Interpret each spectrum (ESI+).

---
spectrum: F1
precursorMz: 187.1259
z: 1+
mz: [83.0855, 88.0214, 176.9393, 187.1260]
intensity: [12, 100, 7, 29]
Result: Likely formula C9H18N2S ([M+H]+, ion C9H19N2S+). Confidence 0.91. Retention time: 8 s.
Structure candidates for C9H18N2S [M+H]+, most likely first: 4% 3-cyclohexyl-1,1-dimethylthiourea, CN(C)C(=S)NC1CCCCC1; 3% N,4-diethyl-4-methyl-1,3-thiazinan-2-imine, CCN=C1NC(C)(CC)CCS1; 3% CSCC(N)=NC1CCCCC1 (in silico); 90% not listed
Assigned peaks: 187.1260 precursor; 88.0214 C3H6NS+ loss of C6H13N; 83.0855 C6H11+

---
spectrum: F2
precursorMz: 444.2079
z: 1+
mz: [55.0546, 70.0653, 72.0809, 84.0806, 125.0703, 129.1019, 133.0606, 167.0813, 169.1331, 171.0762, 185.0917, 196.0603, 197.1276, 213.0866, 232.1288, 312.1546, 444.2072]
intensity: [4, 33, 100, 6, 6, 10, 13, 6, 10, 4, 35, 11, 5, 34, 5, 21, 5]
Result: Likely formula C18H29N5O8 ([M+H]+, ion C18H30N5O8+). Likely class: Polypeptides. Confidence 0.99. Retention time: 23 s.
Structure candidates for C18H29N5O8 [M+H]+, most likely first: 18% CC(C)C(NC(=O)C1CCCN1C(=O)C(N)CC(=O)O)C(=O)NC(CC(N)=O)C(=O)O (in silico); 82% not listed
Assigned peaks: 444.2072 precursor; 312.1546 C14H22N3O5+; 232.1288 C9H18N3O4+; 213.0866 C9H13N2O4+; 197.1276 C10H17N2O2+; 196.0603 C9H10NO4+; 185.0917 C8H13N2O3+; 171.0762 C7H11N2O3+; 169.1331 C9H17N2O+; 167.0813 C8H11N2O2+; 133.0606 C4H9N2O3+; 129.1019 C6H13N2O+; 125.0703 C6H9N2O+; 84.0806 C5H10N+; 72.0809 C4H10N+; 70.0653 C4H8N+; 55.0546 C4H7+

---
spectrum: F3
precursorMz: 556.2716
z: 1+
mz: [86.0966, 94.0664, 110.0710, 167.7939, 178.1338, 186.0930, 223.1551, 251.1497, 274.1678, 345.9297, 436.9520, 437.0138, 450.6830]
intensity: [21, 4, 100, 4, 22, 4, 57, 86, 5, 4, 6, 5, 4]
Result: Likely formula C23H37N7O9 ([M+H]+, ion C23H38N7O9+). Likely class: Polypeptides. Confidence 0.96. Retention time: 27 s.
Assigned peaks: 251.1497 C12H19N4O2+; 223.1551 C11H19N4O+; 178.1338 C10H16N3+; 110.0710 C5H8N3+; 86.0966 C5H12N+

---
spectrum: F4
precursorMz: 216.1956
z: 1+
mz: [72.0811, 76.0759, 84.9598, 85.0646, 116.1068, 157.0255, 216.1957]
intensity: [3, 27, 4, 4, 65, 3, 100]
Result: Likely formula C12H25NO2 ([M+H]+, ion C12H26NO2+). Confidence 0.98. Retention time: 29 s.
Structure candidates for C12H25NO2 [M+H]+, most likely first: 30% 1-(2-hydroxypropyl)-2,2,6,6-tetramethylpiperidin-4-ol, CC(O)CN1C(C)(C)CC(O)CC1(C)C; 8% 1-(3-hydroxypropyl)-2,2,6,6-tetramethylpiperidin-4-ol, CC1(C)CC(O)CC(C)(C)N1CCCO (in silico); 4% 1-(2-methoxyethyl)-2,2,6,6-tetramethylpiperidin-4-ol, COCCN1C(C)(C)CC(O)CC1(C)C; 58% not listed
Assigned peaks: 216.1957 precursor; 116.1068 C6H14NO+; 85.0646 C5H9O+; 76.0759 C3H10NO+; 72.0811 C4H10N+

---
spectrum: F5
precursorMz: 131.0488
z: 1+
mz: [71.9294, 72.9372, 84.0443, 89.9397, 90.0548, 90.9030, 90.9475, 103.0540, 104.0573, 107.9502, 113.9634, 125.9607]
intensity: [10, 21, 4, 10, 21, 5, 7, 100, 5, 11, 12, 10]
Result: Composition C9H7O+; not identified further. Confidence 1.00. Retention time: 30 s.
Structure candidates for C9H8O2 [M+H-H2O]+, most likely first: 14% Cinnamic acid, O=C(O)C=Cc1ccccc1; 86% not listed
Assigned peaks: 103.0540 C8H7+ loss of CO

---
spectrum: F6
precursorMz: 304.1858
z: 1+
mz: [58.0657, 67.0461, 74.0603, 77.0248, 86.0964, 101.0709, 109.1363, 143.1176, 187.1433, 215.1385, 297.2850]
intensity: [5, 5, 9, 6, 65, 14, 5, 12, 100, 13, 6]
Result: Likely formula C13H25N3O5 ([M+H]+, ion C13H26N3O5+). Likely class: Polypeptides. Confidence 0.97. Retention time: 35 s.
Structure candidates for C13H25N3O5 [M+H]+, most likely first: 29% Thr-Leu-Ala, CC(C)CC(NC(=O)C(N)C(C)O)C(=O)NC(C)C(=O)O; 12% Thr-Ile-Ala, CCC(C)C(NC(=O)C(N)C(C)O)C(=O)NC(C)C(=O)O; 59% not listed
Assigned peaks: 215.1385 C10H19N2O3+ loss of C3H7NO2; 187.1433 C9H19N2O2+; 143.1176 C7H15N2O+; 101.0709 C4H9N2O+; 86.0964 C5H12N+; 74.0603 C3H8NO+; 58.0657 C3H8N+

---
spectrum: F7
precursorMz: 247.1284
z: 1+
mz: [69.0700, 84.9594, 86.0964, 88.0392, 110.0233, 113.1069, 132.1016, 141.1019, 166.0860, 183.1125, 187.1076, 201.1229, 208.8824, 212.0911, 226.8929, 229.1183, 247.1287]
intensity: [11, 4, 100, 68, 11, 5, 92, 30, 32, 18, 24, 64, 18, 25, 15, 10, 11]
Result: Level 3: C10H18N2O5 | [M+H]+ | aspartylleucine or isomer | CC(C)CC(NC(=O)C(N)CC(=O)O)C(=O)O. Belongs to Carboxylic acids and derivatives. Retention time: 38 s.
Assigned peaks: 247.1287 precursor; 229.1183 C10H17N2O4+ loss of H2O; 212.0911 C10H14NO4+ loss of H2O + NH3; 201.1229 C9H17N2O3+ loss of CH2O2; 187.1076 C8H15N2O3+ loss of C2H4O2; 183.1125 C9H15N2O2+ loss of CH2O2 + H2O; 166.0860 C9H12NO2+ loss of CH7NO3; 141.1019 C7H13N2O+; 132.1016 C6H14NO2+; 113.1069 C6H13N2+; 110.0233 C5H4NO2+; 88.0392 C3H6NO2+; 86.0964 C5H12N+; 69.0700 C5H9+

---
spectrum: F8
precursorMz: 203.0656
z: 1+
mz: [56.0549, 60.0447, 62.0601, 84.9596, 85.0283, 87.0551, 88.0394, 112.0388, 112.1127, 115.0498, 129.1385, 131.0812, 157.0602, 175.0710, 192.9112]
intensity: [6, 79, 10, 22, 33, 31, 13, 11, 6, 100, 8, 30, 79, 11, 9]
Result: Composition C7H11N2O5+; not identified further. Likely class: Carboxylic acids and derivatives. Confidence 0.99. Retention time: 40 s.
Assigned peaks: 175.0710 C6H11N2O4+ loss of CO; 157.0602 C6H9N2O3+ loss of CH2O2; 131.0812 C5H11N2O2+ loss of C2O3; 115.0498 C4H7N2O2+ loss of C3H4O3; 112.0388 C5H6NO2+ loss of C2H5NO3; 88.0394 C3H6NO2+; 87.0551 C3H7N2O+; 85.0283 C4H5O2+; 62.0601 C2H8NO+; 60.0447 C2H6NO+

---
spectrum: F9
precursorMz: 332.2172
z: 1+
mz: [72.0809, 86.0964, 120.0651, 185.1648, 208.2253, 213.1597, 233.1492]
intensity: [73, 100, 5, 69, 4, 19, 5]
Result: Likely formula C15H29N3O5 ([M+H]+, ion C15H30N3O5+). Confidence 0.97. Retention time: 45 s.
Structure candidates for C15H29N3O5 [M+H]+, most likely first: 9% Leu-Val-Thr, CC(C)CC(N)C(=O)NC(C(=O)NC(C(=O)O)C(C)O)C(C)C; 3% Ile-Val-Thr, CCC(C)C(N)C(=O)NC(C(=O)NC(C(=O)O)C(C)O)C(C)C; 88% not listed
Assigned peaks: 233.1492 C10H21N2O4+ loss of C5H9NO; 213.1597 C11H21N2O2+; 185.1648 C10H21N2O+; 120.0651 C4H10NO3+; 86.0964 C5H12N+; 72.0809 C4H10N+

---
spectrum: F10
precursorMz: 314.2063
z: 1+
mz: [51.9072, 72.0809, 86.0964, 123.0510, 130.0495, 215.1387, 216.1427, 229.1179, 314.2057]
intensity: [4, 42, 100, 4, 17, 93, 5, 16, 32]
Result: Composition C15H28N3O4+; not identified further. This ion alone may not settle the call. Confidence 0.97. Retention time: 46 s.
Assigned peaks: 314.2057 precursor; 229.1179 C10H17N2O4+ loss of C5H11N; 215.1387 C10H19N2O3+ loss of C5H9NO; 130.0495 C5H8NO3+; 86.0964 C5H12N+; 72.0809 C4H10N+

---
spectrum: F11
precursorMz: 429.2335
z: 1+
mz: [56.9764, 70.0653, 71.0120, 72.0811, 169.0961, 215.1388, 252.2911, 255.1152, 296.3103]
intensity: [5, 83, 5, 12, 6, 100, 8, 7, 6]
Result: Likely formula C19H32N4O7 ([M+H]+, ion C19H33N4O7+). Likely class: Polypeptides. Confidence 0.98. Retention time: 84 s.
Structure candidates for C19H32N4O7 [M+H]+, most likely first: 22% CC(C)C(N)C(=O)NC(CC(=O)O)C(=O)N1CCCC1C(=O)NC(C(=O)O)C(C)C (in silico); 78% not listed
Assigned peaks: 215.1388 C10H19N2O3+; 169.0961 C8H13N2O2+; 72.0811 C4H10N+; 71.0120 C3H3O2+; 70.0653 C4H8N+

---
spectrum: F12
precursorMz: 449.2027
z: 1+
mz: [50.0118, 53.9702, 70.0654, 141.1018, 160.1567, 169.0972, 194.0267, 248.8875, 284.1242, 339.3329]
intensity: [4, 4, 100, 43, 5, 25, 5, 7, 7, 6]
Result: Likely formula C21H28N4O7 ([M+H]+, ion C21H29N4O7+). Likely class: Polypeptides. Confidence 0.98. Retention time: 127 s.
Structure candidates for C21H28N4O7 [M+H]+, most likely first: 15% CC(NC(=O)C1CCCN1)C(=O)NC(CC(=O)O)C(=O)NC(Cc1ccccc1)C(=O)O (in silico); 9% CC(N)C(=O)N1CCCC1C(=O)NC(CC(=O)O)C(=O)NC(Cc1ccccc1)C(=O)O (in silico); 76% not listed
Assigned peaks: 284.1242 C12H18N3O5+; 169.0972 C8H13N2O2+; 141.1018 C7H13N2O+; 70.0654 C4H8N+

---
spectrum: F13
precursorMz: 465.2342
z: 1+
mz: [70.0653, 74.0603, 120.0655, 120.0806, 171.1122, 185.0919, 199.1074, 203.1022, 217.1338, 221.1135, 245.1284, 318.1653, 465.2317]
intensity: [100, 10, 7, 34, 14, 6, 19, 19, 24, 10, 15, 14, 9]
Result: Likely formula C22H32N4O7 ([M+H]+, ion C22H33N4O7+). Likely class: Polypeptides. Confidence 0.97. Retention time: 127 s.
Structure candidates for C22H32N4O7 [M+H]+, most likely first: 21% CC(O)C(NC(=O)C(NC(=O)C1CCCN1C(=O)C(N)Cc1ccccc1)C(C)O)C(=O)O (in silico); 79% not listed
Assigned peaks: 465.2317 precursor; 318.1653 C13H24N3O6+; 245.1284 C14H17N2O2+; 221.1135 C8H17N2O5+; 217.1338 C13H17N2O+; 203.1022 C8H15N2O4+; 199.1074 C9H15N2O3+; 185.0919 C8H13N2O3+; 171.1122 C8H15N2O2+; 120.0806 C8H10N+; 120.0655 C4H10NO3+; 74.0603 C3H8NO+; 70.0653 C4H8N+

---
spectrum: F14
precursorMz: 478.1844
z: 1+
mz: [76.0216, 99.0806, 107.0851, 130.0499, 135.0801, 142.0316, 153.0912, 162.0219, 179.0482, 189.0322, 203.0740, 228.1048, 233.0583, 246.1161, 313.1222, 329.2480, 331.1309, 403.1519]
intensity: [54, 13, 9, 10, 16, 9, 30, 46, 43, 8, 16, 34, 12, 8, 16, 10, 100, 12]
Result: Likely formula C19H31N3O9S ([M+H]+, ion C19H32N3O9S+). Likely class: Carboxylic acids and derivatives. Confidence 0.95. Retention time: 188 s.
Structure candidates for C19H31N3O9S [M+H]+, most likely first: 5% CCCCCC(=O)C(CC(=O)O)SCC(NC(=O)CCC(N)C(=O)O)C(=O)NCC(=O)O (in silico); 4% NC(CCC(=O)NC(CSC1CC(=O)OC1CCCCCO)C(=O)NCC(=O)O)C(=O)O (in silico); 3% CCCCCC(=O)CC(SCC(NC(=O)CCC(N)C(=O)O)C(=O)NCC(=O)O)C(=O)O (in silico); 88% not listed
Assigned peaks: 403.1519 C17H27N2O7S+ loss of C2H5NO2; 331.1309 C14H23N2O5S+; 313.1222 C14H21N2O4S+; 246.1161 C11H20NO3S+; 228.1048 C11H18NO2S+; 203.0740 C9H15O3S+; 162.0219 C5H8NO3S+; 153.0912 C9H13O2+; 142.0316 C6H8NOS+; 135.0801 C9H11O+; 130.0499 C5H8NO3+; 107.0851 C8H11+; 99.0806 C6H11O+; 76.0216 C2H6NS+

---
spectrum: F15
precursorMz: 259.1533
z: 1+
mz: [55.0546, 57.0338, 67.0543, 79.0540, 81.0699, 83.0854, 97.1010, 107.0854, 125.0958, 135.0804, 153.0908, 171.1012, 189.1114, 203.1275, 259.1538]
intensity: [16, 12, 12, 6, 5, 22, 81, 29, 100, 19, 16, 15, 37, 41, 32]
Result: Likely formula C13H22O5 ([M+H]+, ion C13H23O5+). Likely class: Fatty Acyls. Confidence 0.87. Retention time: 230 s.
Structure candidates for C13H22O5 [M+H]+, most likely first: 5% COC(=O)CCCCCCCC(=O)OCC1CO1 (in silico); 4% 9-[(3-methyloxiran-2-yl)methoxy]-9-oxononanoic acid, CC1OC1COC(=O)CCCCCCCC(=O)O; 3% 10-(oxiran-2-ylmethoxy)-10-oxodecanoic acid, O=C(O)CCCCCCCCC(=O)OCC1CO1; 88% not listed
Assigned peaks: 259.1538 precursor; 203.1275 C10H19O4+ loss of C3H4O; 189.1114 C9H17O4+ loss of C4H6O; 171.1012 C9H15O3+ loss of C4H8O2; 153.0908 C9H13O2+; 135.0804 C9H11O+; 125.0958 C8H13O+; 107.0854 C8H11+; 97.1010 C7H13+; 83.0854 C6H11+; 81.0699 C6H9+; 79.0540 C6H7+; 67.0543 C5H7+; 57.0338 C3H5O+; 55.0546 C4H7+

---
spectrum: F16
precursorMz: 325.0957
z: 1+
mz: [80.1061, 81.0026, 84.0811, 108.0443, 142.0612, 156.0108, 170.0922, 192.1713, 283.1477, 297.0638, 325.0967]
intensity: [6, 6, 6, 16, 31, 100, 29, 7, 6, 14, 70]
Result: Likely formula C13H16N4O4S ([M+H]+, ion C13H17N4O4S+). Likely class: Benzene and substituted derivatives. Confidence 0.97. Retention time: 244 s.
Structure candidates for C13H16N4O4S [M+H]+, most likely first: 9% CCOc1nc(NS(=O)(=O)c2ccc(N)cc2)cc(OC)n1 (in silico); 5% CCOc1cc(NS(=O)(=O)c2ccc(N)cc2)nc(OC)n1 (in silico); 3% CCOc1cc(OC)nc(NS(=O)(=O)c2ccc(N)cc2)n1 (in silico); 83% not listed
Assigned peaks: 325.0967 precursor; 297.0638 C11H13N4O4S+ loss of C2H4; 170.0922 C7H12N3O2+; 156.0108 C6H6NO2S+; 142.0612 C5H8N3O2+; 108.0443 C6H6NO+; 84.0811 C5H10N+

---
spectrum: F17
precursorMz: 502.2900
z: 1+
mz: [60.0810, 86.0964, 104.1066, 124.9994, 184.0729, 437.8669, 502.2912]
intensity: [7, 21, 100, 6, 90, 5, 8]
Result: Level 3: LPC 17:4 | C25H44NO7P | [M+H]+. Retention time: 278 s.
Assigned peaks: 502.2912 precursor; 184.0729 C5H15NO4P+; 124.9994 C2H6O4P+; 104.1066 C5H14NO+; 86.0964 C5H12N+; 60.0810 C3H10N+

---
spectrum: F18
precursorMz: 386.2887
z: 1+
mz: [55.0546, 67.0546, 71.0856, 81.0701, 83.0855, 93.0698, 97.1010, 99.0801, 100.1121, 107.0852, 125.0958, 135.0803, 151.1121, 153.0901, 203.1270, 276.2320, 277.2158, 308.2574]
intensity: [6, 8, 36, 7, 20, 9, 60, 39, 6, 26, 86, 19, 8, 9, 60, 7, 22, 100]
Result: The ion is best explained as C21H40NO5+. Retention time: 281 s.
Assigned peaks: 308.2574 C19H34NO2+ loss of C2H6O3; 277.2158 C18H29O2+; 276.2320 C18H30NO+; 203.1270 C10H19O4+; 153.0901 C9H13O2+; 151.1121 C10H15O+; 135.0803 C9H11O+; 125.0958 C8H13O+; 107.0852 C8H11+; 100.1121 C6H14N+; 99.0801 C6H11O+; 97.1010 C7H13+; 93.0698 C7H9+; 83.0855 C6H11+; 81.0701 C6H9+; 71.0856 C5H11+; 67.0546 C5H7+; 55.0546 C4H7+

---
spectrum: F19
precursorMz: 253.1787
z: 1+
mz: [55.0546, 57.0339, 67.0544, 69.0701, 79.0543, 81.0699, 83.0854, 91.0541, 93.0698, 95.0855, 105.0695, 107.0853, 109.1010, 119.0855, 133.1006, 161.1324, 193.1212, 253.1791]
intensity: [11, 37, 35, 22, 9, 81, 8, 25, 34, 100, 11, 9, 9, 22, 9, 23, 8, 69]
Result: Composition C15H25O3+; not identified further. Confidence 1.00. Retention time: 300 s.
Assigned peaks: 253.1791 precursor; 193.1212 C12H17O2+ loss of C3H8O; 161.1324 C12H17+ loss of C3H8O3; 133.1006 C10H13+; 119.0855 C9H11+; 109.1010 C8H13+; 107.0853 C8H11+; 105.0695 C8H9+; 95.0855 C7H11+; 93.0698 C7H9+; 91.0541 C7H7+; 83.0854 C6H11+; 81.0699 C6H9+; 79.0543 C6H7+; 69.0701 C5H9+; 67.0544 C5H7+; 57.0339 C3H5O+; 55.0546 C4H7+

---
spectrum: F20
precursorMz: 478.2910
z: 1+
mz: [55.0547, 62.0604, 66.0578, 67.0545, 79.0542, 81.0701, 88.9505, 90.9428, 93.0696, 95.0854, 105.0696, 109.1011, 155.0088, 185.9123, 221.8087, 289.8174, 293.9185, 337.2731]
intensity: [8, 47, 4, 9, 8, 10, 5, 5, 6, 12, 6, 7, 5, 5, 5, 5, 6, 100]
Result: Level 3: LPE 18:2 | C23H44NO7P | [M+H]+. Retention time: 304 s.
Assigned peaks: 337.2731 C21H37O3+; 109.1011 C8H13+; 105.0696 C8H9+; 95.0854 C7H11+; 93.0696 C7H9+; 81.0701 C6H9+; 79.0542 C6H7+; 67.0545 C5H7+; 62.0604 C2H8NO+; 55.0547 C4H7+

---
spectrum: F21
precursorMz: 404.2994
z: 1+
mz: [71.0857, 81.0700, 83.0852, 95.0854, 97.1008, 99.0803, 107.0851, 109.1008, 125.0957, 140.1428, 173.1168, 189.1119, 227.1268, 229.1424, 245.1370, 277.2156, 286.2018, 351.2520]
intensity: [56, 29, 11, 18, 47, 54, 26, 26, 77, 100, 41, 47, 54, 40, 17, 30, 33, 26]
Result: Tentative composition C21H42NO6+. Confidence 0.75. Retention time: 313 s.
Assigned peaks: 351.2520 C21H35O4+ loss of 2 H2O + NH3; 286.2018 C15H28NO4+; 277.2156 C18H29O2+; 245.1370 C12H21O5+; 229.1424 C12H21O4+; 189.1119 C9H17O4+; 173.1168 C9H17O3+; 140.1428 C9H18N+; 125.0957 C8H13O+; 109.1008 C8H13+; 107.0851 C8H11+; 99.0803 C6H11O+; 97.1008 C7H13+; 95.0854 C7H11+; 83.0852 C6H11+; 81.0700 C6H9+; 71.0857 C5H11+

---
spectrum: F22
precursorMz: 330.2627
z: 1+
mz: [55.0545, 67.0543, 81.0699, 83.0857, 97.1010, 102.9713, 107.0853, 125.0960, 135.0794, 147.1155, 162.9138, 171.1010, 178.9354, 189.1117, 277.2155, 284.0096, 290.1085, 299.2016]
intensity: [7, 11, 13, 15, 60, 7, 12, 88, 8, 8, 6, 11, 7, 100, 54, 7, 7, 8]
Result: Composition C18H36NO4+; not identified further. Likely class: Fatty Acyls. Confidence 1.00. Retention time: 321 s.
Assigned peaks: 277.2155 C18H29O2+ loss of 2 H2O + NH3; 189.1117 C9H17O4+; 171.1010 C9H15O3+; 135.0794 C9H11O+; 125.0960 C8H13O+; 107.0853 C8H11+; 97.1010 C7H13+; 83.0857 C6H11+; 81.0699 C6H9+; 67.0543 C5H7+; 55.0545 C4H7+

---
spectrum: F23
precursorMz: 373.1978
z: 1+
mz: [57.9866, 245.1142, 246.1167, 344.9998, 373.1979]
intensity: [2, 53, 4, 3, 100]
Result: Composition C20H30NaO5+; not identified further. Confidence 0.97. Retention time: 328 s.
Assigned peaks: 373.1979 precursor; 245.1142 C13H18NaO3+

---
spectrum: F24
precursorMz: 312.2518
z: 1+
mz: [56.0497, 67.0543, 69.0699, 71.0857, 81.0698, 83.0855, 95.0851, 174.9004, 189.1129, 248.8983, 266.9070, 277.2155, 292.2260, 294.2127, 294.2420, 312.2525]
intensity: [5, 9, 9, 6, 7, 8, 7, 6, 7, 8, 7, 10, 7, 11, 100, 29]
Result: Likely formula C18H33NO3 ([M+H]+, ion C18H34NO3+). Confidence 0.75. Retention time: 337 s.
Assigned peaks: 312.2525 precursor; 294.2420 C18H32NO2+ loss of H2O; 277.2155 C18H29O2+ loss of H2O + NH3; 95.0851 C7H11+; 83.0855 C6H11+; 81.0698 C6H9+; 71.0857 C5H11+; 69.0699 C5H9+; 67.0543 C5H7+; 56.0497 C3H6N+

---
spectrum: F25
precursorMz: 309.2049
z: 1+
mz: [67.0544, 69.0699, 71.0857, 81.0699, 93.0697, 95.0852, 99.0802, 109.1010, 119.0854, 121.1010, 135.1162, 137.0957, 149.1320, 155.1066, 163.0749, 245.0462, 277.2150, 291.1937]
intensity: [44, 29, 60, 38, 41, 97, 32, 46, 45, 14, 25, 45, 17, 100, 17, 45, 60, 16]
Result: Composition C18H29O4+; not identified further. Confidence 0.98. Retention time: 344 s.
Assigned peaks: 291.1937 C18H27O3+ loss of H2O; 163.0749 C10H11O2+; 155.1066 C9H15O2+; 149.1320 C11H17+; 137.0957 C9H13O+; 135.1162 C10H15+; 121.1010 C9H13+; 119.0854 C9H11+; 109.1010 C8H13+; 99.0802 C6H11O+; 95.0852 C7H11+; 93.0697 C7H9+; 81.0699 C6H9+; 71.0857 C5H11+; 69.0699 C5H9+; 67.0544 C5H7+

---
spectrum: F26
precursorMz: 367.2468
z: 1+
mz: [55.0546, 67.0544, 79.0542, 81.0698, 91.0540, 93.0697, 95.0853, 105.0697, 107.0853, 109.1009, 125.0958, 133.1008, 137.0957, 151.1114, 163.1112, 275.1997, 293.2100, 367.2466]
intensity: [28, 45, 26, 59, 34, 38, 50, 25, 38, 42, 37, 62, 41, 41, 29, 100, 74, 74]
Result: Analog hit: FA 18:2;O3 | [M+H-H2O]+ | delta +56.0262 | +C3H4O. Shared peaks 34, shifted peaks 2. Ion formula C21H35O5+. The link is tentative. Retention time: 345 s.
Assigned peaks: 367.2466 precursor; 293.2100 C18H29O3+ loss of C3H6O2; 275.1997 C18H27O2+ loss of C3H8O3; 163.1112 C11H15O+; 151.1114 C10H15O+; 137.0957 C9H13O+; 133.1008 C10H13+; 125.0958 C8H13O+; 109.1009 C8H13+; 107.0853 C8H11+; 105.0697 C8H9+; 95.0853 C7H11+; 93.0697 C7H9+; 91.0540 C7H7+; 81.0698 C6H9+; 79.0542 C6H7+; 67.0544 C5H7+; 55.0546 C4H7+

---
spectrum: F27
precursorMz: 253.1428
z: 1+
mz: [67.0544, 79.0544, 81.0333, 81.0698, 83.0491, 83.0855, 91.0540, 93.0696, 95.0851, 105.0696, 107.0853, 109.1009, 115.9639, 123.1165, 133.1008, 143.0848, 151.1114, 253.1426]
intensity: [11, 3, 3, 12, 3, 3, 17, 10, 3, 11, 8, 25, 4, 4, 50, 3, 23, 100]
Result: Composition C14H21O4+; not identified further. Confidence 0.99. Retention time: 345 s.
Assigned peaks: 253.1426 precursor; 151.1114 C10H15O+; 143.0848 C11H11+; 133.1008 C10H13+; 123.1165 C9H15+; 109.1009 C8H13+; 107.0853 C8H11+; 105.0696 C8H9+; 95.0851 C7H11+; 93.0696 C7H9+; 91.0540 C7H7+; 83.0855 C6H11+; 83.0491 C5H7O+; 81.0698 C6H9+; 81.0333 C5H5O+; 79.0544 C6H7+; 67.0544 C5H7+

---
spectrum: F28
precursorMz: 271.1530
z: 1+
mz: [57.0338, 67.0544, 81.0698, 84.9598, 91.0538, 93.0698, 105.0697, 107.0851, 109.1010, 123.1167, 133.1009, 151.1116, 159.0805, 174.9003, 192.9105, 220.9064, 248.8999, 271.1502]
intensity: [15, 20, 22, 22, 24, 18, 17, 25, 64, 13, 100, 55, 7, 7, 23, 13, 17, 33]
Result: Composition C14H23O5+; not identified further. Confidence 0.98. Retention time: 345 s.
Assigned peaks: 271.1502 precursor; 159.0805 C11H11O+; 151.1116 C10H15O+; 133.1009 C10H13+; 123.1167 C9H15+; 109.1010 C8H13+; 107.0851 C8H11+; 105.0697 C8H9+; 93.0698 C7H9+; 91.0538 C7H7+; 81.0698 C6H9+; 67.0544 C5H7+; 57.0338 C3H5O+

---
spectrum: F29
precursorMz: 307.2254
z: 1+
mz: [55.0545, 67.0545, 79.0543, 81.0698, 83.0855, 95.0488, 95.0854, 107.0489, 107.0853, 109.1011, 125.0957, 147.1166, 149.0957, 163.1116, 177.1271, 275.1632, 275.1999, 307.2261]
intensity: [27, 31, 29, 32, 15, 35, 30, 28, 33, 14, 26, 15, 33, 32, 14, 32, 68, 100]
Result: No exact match. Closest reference: FA 18:3;O2 ([M+H-H2O]+ 293.2111), shifted by +14.0157 (+CH2). (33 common, 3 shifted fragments) Ion formula C19H31O3+. Most simply one more CH2 (methylated form or homolog), position undetermined. Treat the relationship as a lead only. Retention time: 351 s.
Assigned peaks: 307.2261 precursor; 275.1999 C18H27O2+ loss of CH4O; 177.1271 C12H17O+; 163.1116 C11H15O+; 149.0957 C10H13O+; 147.1166 C11H15+; 125.0957 C8H13O+; 109.1011 C8H13+; 107.0853 C8H11+; 107.0489 C7H7O+; 95.0854 C7H11+; 95.0488 C6H7O+; 83.0855 C6H11+; 81.0698 C6H9+; 79.0543 C6H7+; 67.0545 C5H7+; 55.0545 C4H7+

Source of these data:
Organism: Mus musculus
Instrument: Q Exactive
Preparation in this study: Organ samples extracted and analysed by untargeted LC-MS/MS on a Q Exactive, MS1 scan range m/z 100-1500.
This injection: sex: female
Title: ABX 3D Mouse Plates 22-28
Repository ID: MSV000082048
